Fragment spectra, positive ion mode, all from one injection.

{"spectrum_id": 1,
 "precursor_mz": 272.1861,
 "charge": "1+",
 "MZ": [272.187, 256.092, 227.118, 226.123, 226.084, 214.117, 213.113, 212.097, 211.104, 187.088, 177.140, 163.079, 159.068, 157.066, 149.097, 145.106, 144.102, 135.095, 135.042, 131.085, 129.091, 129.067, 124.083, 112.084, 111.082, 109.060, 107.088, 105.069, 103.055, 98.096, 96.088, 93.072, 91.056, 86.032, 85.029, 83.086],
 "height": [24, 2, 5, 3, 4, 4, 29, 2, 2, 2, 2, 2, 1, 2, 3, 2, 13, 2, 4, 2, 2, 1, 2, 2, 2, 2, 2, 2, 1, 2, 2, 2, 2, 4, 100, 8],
 "ann": ["C14H26NO4+ (precursor)", "", "", "", "", "", "C11H17O4+ (loss of C3H9N)", "", "", "", "", "", "", "", "", "", "C7H14NO2+ (loss of C7H12O2)", "", "", "", "", "", "", "", "", "", "", "", "", "", "", "", "", "", "C4H5O2+ (loss of C10H21NO2)", "C6H11+ (loss of C8H15NO4)"]}
Assignment: acylcarnitine; CAR 7:1; C14H25NO4; [M+H]+. RT 3.0 min.

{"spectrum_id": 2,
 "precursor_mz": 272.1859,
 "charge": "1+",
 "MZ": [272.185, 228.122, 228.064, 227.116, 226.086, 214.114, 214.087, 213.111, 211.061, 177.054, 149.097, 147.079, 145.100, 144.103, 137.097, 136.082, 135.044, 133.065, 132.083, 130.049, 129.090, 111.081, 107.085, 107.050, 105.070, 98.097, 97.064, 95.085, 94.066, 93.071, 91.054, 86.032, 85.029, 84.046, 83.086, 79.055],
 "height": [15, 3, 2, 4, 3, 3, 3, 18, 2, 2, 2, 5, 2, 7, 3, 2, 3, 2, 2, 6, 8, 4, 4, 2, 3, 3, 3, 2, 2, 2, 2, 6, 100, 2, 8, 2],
 "ann": ["C14H26NO4+ (precursor)", "", "", "", "", "", "", "", "", "", "", "", "", "", "", "", "", "", "", "C5H8NO3+ (loss of C9H18O)", "", "C7H11O+ (loss of C7H15NO3)", "C8H11+ (loss of C6H15NO4)", "", "", "", "", "", "", "", "", "", "C4H5O2+ (loss of C10H21NO2)", "", "C6H11+ (loss of C8H15NO4)", ""]}
Assignment: acylcarnitine; CAR 7:1; C14H25NO4; [M+H]+. Double-bond position and branching are not determined. RT 3.0 min.

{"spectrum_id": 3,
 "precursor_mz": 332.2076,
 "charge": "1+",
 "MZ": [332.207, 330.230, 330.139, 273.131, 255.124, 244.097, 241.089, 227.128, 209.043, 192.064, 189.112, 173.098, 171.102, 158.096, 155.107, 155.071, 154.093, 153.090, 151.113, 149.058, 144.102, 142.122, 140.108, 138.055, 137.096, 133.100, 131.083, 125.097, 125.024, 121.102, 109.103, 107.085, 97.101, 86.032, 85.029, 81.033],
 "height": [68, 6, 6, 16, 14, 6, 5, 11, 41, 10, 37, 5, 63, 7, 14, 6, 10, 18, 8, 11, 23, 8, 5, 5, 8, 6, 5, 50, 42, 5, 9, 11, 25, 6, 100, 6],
 "ann": ["C16H30NO6+ (precursor)", "", "", "", "C13H19O5+ (loss of C3H11NO)", "", "", "C12H19O4+ (loss of C4H11NO2)", "", "", "C9H17O4+ (loss of C7H13NO2)", "", "C9H15O3+ (loss of C7H15NO3)", "C11H12N+ (loss of C5H18O6)", "C9H15O2+ (loss of C7H15NO4)", "C8H11O3+ (loss of C8H19NO3)", "", "C9H13O2+ (loss of C7H17NO4)", "", "", "C7H14NO2+ (loss of C9H16O4)", "C8H16NO+ (loss of C8H14O5)", "", "C7H8NO2+ (loss of C9H22O4)", "C9H13O+ (loss of C7H17NO5)", "", "", "C8H13O+", "C6H5O3+", "C9H13+", "", "C8H11+", "C7H13+", "", "C4H5O2+", "C5H5O+"]}
Assignment: Fragments are those of a acylcarnitine. Mass fits CAR 9:1;O2, C16H29NO6, as [M+H]+. RT 3.0 min.

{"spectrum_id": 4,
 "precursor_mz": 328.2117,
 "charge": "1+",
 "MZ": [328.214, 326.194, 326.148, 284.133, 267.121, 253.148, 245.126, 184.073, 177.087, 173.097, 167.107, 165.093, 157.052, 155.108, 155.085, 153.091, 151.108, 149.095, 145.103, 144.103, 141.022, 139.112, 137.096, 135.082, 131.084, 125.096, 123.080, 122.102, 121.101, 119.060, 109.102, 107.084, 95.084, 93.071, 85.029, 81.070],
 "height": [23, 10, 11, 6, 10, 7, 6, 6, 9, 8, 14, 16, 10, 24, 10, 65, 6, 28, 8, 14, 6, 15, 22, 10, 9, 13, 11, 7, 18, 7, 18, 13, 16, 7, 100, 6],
 "ann": ["C17H30NO5+ (precursor)", "", "", "", "", "", "", "", "", "C12H13O+ (loss of C5H17NO4)", "C10H15O2+ (loss of C7H15NO3)", "", "C10H7NO+•", "", "C12H11+ (loss of C5H19NO5)", "C9H13O2+ (loss of C8H17NO3)", "", "C10H13O+ (loss of C7H17NO4)", "", "", "", "C9H15O+ (loss of C8H15NO4)", "C9H13O+ (loss of C8H17NO4)", "", "", "C8H13O+", "C8H11O+", "", "C9H13+", "", "C8H13+", "", "", "C7H9+", "C4H5O2+", "C6H9+"]}
Assignment: Lipid: CAR 10:2;O (C17H29NO5, [M+H]+). RT 3.0 min.

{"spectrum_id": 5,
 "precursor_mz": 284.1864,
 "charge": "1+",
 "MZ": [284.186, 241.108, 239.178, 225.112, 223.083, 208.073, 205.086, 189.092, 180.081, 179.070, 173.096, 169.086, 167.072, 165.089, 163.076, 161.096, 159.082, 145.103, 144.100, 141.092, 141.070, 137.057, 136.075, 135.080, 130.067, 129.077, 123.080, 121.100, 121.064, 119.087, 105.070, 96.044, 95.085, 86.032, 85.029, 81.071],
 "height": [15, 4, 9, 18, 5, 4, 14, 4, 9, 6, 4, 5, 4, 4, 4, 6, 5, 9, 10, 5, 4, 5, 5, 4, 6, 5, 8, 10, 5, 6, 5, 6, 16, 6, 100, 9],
 "ann": ["C15H26NO4+ (precursor)", "", "", "C12H17O4+ (loss of C3H9N)", "", "", "", "C12H13O2+ (loss of C3H13NO2)", "", "", "C12H13O+ (loss of C3H13NO3)", "C9H13O3+ (loss of C6H13NO)", "", "", "", "", "", "", "", "", "", "", "", "C9H11O+ (loss of C6H15NO3)", "", "", "C8H11O+ (loss of C7H15NO3)", "", "C8H9O+ (loss of C7H17NO3)", "", "C8H9+ (loss of C7H17NO4)", "C5H6NO+ (loss of C10H20O3)", "C7H11+ (loss of C8H15NO4)", "", "C4H5O2+ (loss of C11H21NO2)", ""]}
Assignment: Composition C15H26NO4+; not identified further. RT 3.0 min.

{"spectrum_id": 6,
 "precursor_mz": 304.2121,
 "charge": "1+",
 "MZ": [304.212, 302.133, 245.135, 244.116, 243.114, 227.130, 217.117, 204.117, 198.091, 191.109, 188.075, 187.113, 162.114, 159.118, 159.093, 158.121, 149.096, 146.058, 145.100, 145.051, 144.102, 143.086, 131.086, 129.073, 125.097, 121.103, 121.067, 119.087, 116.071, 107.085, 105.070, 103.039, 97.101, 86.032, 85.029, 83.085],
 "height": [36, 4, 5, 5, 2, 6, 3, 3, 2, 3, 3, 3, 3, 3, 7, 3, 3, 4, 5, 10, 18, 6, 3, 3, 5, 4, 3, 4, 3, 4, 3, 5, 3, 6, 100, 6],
 "ann": ["C15H30NO5+ (precursor)", "", "", "", "", "", "", "", "", "", "", "", "", "", "", "", "", "", "", "", "C7H14NO2+ (loss of C8H16O3)", "C11H11+ (loss of C4H19NO5)", "", "", "C8H13O+ (loss of C7H17NO4)", "", "", "", "", "", "", "C4H7O3+", "", "", "C4H5O2+", "C6H11+"]}
Assignment: Fragments are those of a acylcarnitine. Mass fits CAR 8:0;O, C15H29NO5, as [M+H]+. RT 3.1 min.

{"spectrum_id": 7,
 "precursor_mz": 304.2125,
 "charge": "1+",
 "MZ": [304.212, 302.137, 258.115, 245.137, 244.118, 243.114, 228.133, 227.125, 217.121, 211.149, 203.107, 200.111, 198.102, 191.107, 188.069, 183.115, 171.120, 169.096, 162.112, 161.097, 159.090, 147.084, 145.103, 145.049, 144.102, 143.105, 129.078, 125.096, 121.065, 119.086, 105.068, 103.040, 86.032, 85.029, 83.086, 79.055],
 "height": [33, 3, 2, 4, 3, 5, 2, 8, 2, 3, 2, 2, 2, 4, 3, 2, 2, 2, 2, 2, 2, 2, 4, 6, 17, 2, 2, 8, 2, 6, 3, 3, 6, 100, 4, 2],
 "ann": ["C15H30NO5+ (precursor)", "", "", "", "", "", "", "", "", "", "", "", "", "", "", "", "", "", "", "", "", "", "", "C6H9O4+ (loss of C9H21NO)", "C7H14NO2+ (loss of C8H16O3)", "", "", "C8H13O+ (loss of C7H17NO4)", "", "C9H11+ (loss of C6H19NO5)", "", "", "", "C4H5O2+", "C6H11+", ""]}
Assignment: [M+H]+ of CAR 8:0;O, C15H29NO5 (rule-based lipid annotation). The places of the oxygens and of any double bond are not determined. RT 3.1 min.

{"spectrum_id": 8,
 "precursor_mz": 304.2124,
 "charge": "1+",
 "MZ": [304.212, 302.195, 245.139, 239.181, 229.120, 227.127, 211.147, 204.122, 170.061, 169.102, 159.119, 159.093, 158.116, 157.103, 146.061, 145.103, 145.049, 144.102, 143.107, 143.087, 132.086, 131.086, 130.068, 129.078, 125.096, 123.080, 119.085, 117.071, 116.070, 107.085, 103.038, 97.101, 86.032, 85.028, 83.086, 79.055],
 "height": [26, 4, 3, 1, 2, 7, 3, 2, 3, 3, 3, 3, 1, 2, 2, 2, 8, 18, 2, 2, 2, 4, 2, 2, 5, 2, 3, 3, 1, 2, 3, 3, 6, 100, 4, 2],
 "ann": ["C15H30NO5+ (precursor)", "", "", "", "", "", "", "", "", "", "", "", "", "", "", "", "C6H9O4+ (loss of C9H21NO)", "C7H14NO2+ (loss of C8H16O3)", "", "", "", "C10H11+ (loss of C5H19NO5)", "", "", "C8H13O+ (loss of C7H17NO4)", "", "", "", "", "", "", "", "", "C4H5O2+", "", ""]}
Assignment: acylcarnitine; CAR 8:0;O; C15H29NO5; [M+H]+. Only the carbons, unsaturation and extra oxygens of the chain are known. RT 3.2 min.

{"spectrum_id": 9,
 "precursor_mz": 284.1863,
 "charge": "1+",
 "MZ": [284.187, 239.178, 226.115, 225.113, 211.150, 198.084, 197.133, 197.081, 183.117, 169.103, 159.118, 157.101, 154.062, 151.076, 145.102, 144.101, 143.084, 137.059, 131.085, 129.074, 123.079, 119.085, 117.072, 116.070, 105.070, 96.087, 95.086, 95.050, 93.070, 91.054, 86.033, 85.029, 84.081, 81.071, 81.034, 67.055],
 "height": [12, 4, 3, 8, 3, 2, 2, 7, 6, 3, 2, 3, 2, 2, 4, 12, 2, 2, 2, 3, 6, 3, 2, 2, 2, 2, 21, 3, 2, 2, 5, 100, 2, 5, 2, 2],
 "ann": ["C15H26NO4+ (precursor)", "", "", "C12H17O4+ (loss of C3H9N)", "", "", "", "C10H13O4+ (loss of C5H13N)", "C14H15+ (loss of CH11NO4)", "", "", "", "", "", "", "C7H14NO2+ (loss of C8H12O2)", "", "", "", "", "", "", "", "", "", "", "C7H11+ (loss of C8H15NO4)", "", "", "", "", "C4H5O2+ (loss of C11H21NO2)", "", "", "", ""]}
Assignment: acylcarnitine; CAR 8:2; C15H25NO4; [M+H]+. Double-bond position and branching are not determined. RT 3.2 min.

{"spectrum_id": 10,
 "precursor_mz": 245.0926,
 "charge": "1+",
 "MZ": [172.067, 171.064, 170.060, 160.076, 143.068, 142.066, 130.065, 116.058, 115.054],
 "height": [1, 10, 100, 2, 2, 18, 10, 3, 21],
 "ann": ["", "", "C11H8NO+ (loss of C2H5NO2)", "", "", "C10H8N+ (loss of C3H5NO3)", "C9H8N+ (loss of C4H5NO3)", "", "C9H7+ (loss of C4H6N2O3)"]}
Assignment: Ion C13H13N2O3+, likely [M+H]+ of C13H12N2O3; structure open. Likely class: Carboxylic acids and derivatives. RT 3.2 min.
Ranked candidates for C13H12N2O3 [M+H]+: Indolyl-3-acryloylglycine, O=C(O)CNC(=O)C=Cc1c[nH]c2ccccc12 0.30; 2-[3-(1H-indol-2-yl)prop-2-enoylamino]acetic acid, O=C(O)CNC(=O)C=Cc1cc2ccccc2[nH]1 0.18; something else 0.52

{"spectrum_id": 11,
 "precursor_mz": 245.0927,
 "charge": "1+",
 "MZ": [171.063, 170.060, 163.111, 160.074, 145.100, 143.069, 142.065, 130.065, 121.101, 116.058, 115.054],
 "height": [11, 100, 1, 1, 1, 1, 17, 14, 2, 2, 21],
 "ann": ["", "C11H8NO+ (loss of C2H5NO2)", "", "", "", "", "C10H8N+ (loss of C3H5NO3)", "C9H8N+ (loss of C4H5NO3)", "", "", "C9H7+ (loss of C4H6N2O3)"]}
Assignment: Ion C13H13N2O3+, likely [M+H]+ of C13H12N2O3; structure open. RT 3.2 min.
Ranked candidates for C13H12N2O3 [M+H]+: Indolyl-3-acryloylglycine, O=C(O)CNC(=O)C=Cc1c[nH]c2ccccc12 0.30; 2-[3-(1H-indol-2-yl)prop-2-enoylamino]acetic acid, O=C(O)CNC(=O)C=Cc1cc2ccccc2[nH]1 0.18; something else 0.52

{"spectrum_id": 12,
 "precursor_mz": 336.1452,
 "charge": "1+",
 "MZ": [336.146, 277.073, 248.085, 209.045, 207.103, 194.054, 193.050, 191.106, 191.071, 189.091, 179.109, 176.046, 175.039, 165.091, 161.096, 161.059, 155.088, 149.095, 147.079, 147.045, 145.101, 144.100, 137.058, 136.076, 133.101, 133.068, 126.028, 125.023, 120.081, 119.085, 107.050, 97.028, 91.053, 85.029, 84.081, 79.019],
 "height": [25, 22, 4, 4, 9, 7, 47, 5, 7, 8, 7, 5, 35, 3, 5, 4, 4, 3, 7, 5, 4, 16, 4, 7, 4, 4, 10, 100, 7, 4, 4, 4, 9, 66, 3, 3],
 "ann": ["C17H22NO6+ (precursor)", "", "", "C10H9O5+ (loss of C7H13NO)", "C12H15O3+ (loss of C5H7NO3)", "", "C10H9O4+ (loss of C7H13NO2)", "", "C11H11O3+ (loss of C6H11NO3)", "C12H13O2+ (loss of C5H9NO4)", "", "", "C10H7O3+ (loss of C7H15NO3)", "", "C11H13O+ (loss of C6H9NO5)", "", "", "", "", "C9H7O2+ (loss of C8H15NO4)", "", "", "", "C8H10NO+", "C10H13+", "", "", "C6H5O3+", "C8H10N+", "C9H11+", "C7H7O+", "", "", "C4H5O2+", "", ""]}
Assignment: Composition C17H22NO6+; not identified further. RT 3.3 min.

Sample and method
Sample origin: Homo sapiens
Instrument: maXis
Material: urine
Treatment: storage in fridge for 24 hours
Data set: Urine Storage Study 5.16.22
